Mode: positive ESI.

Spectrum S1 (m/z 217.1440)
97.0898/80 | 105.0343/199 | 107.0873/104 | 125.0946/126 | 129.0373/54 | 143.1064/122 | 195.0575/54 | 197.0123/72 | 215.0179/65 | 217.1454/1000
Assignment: No confident match or formula. Elutes at 152 s.

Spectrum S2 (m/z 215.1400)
109.0862/49 | 109.1016/54 [C8H13+] | 119.0846/79 | 152.1070/63 [C9H14NO+] | 154.1231/845 [C9H16NO+] | 155.1123/60 | 172.1332/1000 [C9H18NO2+] | 173.1375/70 | 197.1278/180 [C10H17N2O2+] | 215.1390/107 [C10H19N2O3+ precursor]
Assignment: Likely formula C10H18N2O3 ([M+H]+, ion C10H19N2O3+). Elutes at 145 s.
Structure candidates for C10H18N2O3 [M+H]+, most likely first: Dethiobiotin, CC1NC(=O)NC1CCCCCC(=O)O (38%); 2-[1-[(carbamoylamino)methyl]cyclohexyl]acetic acid, NC(=O)NCC1(CC(=O)O)CCCCC1 (16%); something else (46%)

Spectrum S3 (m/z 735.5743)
204.9415/21 | 337.1015/39 | 377.3131/23 | 377.9185/21 | 379.2045/23 | 379.2827/1000 [C21H40NaO4+] | 380.2859/275 | 381.2956/20 | 425.2164/31 | 733.4518/126
Assignment: Ion formula C42H80NaO8+; adduct and structure open. Elutes at 435 s.

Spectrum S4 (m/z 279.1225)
105.0722/105 | 123.0835/81 | 131.0503/112 | 140.9984/68 | 149.0335/120 | 149.0595/1000 [C9H9O2+] | 162.1340/74 | 261.1133/646 [C15H17O4+] | 262.1181/126 | 279.1253/494 [C15H19O5+ precursor]
Assignment: Ion formula C15H19O5+; adduct and structure open. Elutes at 207 s.

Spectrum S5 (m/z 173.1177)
85.0270/62 | 95.0852/140 [C7H11+] | 99.0851/35 | 109.1008/106 [C8H13+] | 113.0576/40 | 119.0869/72 | 137.0971/70 [C9H13O+] | 150.0158/108 | 155.1076/1000 [C9H15O2+] | 156.1106/71
Assignment: Ion formula C9H17O3+; adduct and structure open. Another ion of the same compound would help confirm this. Elutes at 217 s.

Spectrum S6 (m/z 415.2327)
97.1008/82 [C7H13+] | 107.0853/17 [C8H11+] | 125.0961/122 [C8H13O+] | 171.1032/58 | 189.1122/116 [C9H17O4+] | 190.1193/19 | 227.1286/141 [C12H19O4+] | 397.2231/41 [C21H33O7+] | 413.2591/23 | 415.2338/1000 [C21H35O8+ precursor]
Assignment: Ion formula C21H35O8+; adduct and structure open. Elutes at 248 s.

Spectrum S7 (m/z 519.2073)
85.0283/139 [C4H5O2+] | 103.0386/270 [C4H7O3+] | 145.0476/252 | 163.0602/330 [C6H11O5+] | 167.0712/352 [C9H11O3+] | 213.1130/1000 [C11H17O4+] | 214.1173/144 | 307.0978/141 | 321.1325/199 [C17H21O6+] | 337.1077/135
Assignment: Likely formula C23H34O13 ([M+H]+, ion C23H35O13+). Elutes at 147 s.
Structure candidates for C23H34O13 [M+H]+, most likely first: COc1cc(CCCO)cc(OC)c1OC1OC(COC(=O)CC(C)(O)CC(=O)O)C(O)C(O)C1O (in silico) (16%); something else (84%)

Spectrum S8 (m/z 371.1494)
122.0382/65 | 137.0597/684 [C8H9O2+] | 145.0298/246 | 158.8531/65 | 177.0545/1000 [C10H9O3+] | 178.0606/88 | 229.1457/67 | 369.1437/126 | 369.2498/91 | 371.1517/150 [C21H23O6+ precursor]
Assignment: Ion formula C21H23O6+; adduct and structure open. Elutes at 290 s.

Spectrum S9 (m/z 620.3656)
125.0984/237 | 171.1035/251 [C12H13N+•] | 189.1152/410 [C12H15NO+•] | 227.1288/951 [C12H19O4+] | 397.2204/683 | 415.2339/1000 [C21H35O8+] | 416.2346/266 | 437.2137/507 | 567.3181/288 [C30H47O10+] | 585.3281/519 [C30H49O11+]
Assignment: Ion formula C30H54NO12+; adduct and structure open. Elutes at 305 s.

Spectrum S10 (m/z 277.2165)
79.0550/177 [C6H7+] | 91.0552/95 [C7H7+] | 93.0685/311 | 107.0854/165 [C8H11+] | 121.1019/237 [C9H13+] | 133.1022/147 [C10H13+] | 135.1175/397 [C10H15+] | 149.1350/119 | 173.1316/105 | 277.2162/1000 [C18H29O2+ precursor]
Assignment: Ion formula C18H29O2+; adduct and structure open. Elutes at 328 s.

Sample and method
Sample origin: Homo sapiens
Mass spectrometer: maXis
Preparation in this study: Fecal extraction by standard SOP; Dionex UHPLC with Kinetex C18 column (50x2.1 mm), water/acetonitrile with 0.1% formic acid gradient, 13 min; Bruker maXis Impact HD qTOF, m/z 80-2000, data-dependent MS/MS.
Material: feces
Study: Danone fermentation study
